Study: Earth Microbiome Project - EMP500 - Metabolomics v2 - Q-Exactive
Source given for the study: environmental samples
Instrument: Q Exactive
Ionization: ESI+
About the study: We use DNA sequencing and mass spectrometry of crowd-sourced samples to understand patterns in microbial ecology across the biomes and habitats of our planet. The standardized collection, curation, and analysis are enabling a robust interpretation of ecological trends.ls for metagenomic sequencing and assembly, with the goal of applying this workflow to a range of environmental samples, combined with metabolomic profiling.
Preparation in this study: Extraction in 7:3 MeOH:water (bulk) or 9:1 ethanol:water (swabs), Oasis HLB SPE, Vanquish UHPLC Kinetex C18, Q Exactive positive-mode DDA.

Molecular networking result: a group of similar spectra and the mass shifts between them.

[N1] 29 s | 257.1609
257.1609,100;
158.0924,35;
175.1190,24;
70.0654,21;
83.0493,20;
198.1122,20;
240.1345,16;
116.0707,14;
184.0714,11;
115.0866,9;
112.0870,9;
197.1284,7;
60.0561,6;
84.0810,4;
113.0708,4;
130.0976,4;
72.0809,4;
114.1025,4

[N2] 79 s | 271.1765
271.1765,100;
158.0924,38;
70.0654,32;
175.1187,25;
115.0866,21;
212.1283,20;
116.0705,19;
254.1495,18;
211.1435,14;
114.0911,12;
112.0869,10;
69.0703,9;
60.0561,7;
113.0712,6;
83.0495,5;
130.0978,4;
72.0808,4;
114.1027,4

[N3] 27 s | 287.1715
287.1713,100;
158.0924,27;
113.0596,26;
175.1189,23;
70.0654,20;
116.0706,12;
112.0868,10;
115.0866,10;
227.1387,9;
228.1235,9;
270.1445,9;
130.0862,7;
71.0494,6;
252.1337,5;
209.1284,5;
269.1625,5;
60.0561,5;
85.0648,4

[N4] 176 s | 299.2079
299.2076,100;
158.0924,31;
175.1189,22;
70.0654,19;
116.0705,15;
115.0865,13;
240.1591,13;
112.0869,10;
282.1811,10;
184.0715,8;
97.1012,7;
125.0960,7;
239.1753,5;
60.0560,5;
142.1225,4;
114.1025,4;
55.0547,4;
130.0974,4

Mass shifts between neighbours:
N4 vs N1: delta m/z 42.0470, +C3H6
N2 vs N1: delta m/z 14.0156, +CH2
N3 vs N1: delta m/z 30.0106, +CH2O

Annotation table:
N1: C11H20N4O3, [M+H]+: CCC=CC(=O)NC(CCCNC(=N)N)C(=O)O or an isomer (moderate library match).
N4: C14H27N4O3+; most likely C14H26N4O3 as [M+H]+. No structure assigned.
N2: C12H23N4O3+; most likely C12H22N4O3 as [M+H]+. No structure assigned.
N3: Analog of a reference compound (CCC=CC(=O)NC(CCCNC(=N)N)C(=O)O); mass difference +30.0106, +CH2O. That gives C12H22N4O4 ([M+H]+). The link is tentative.
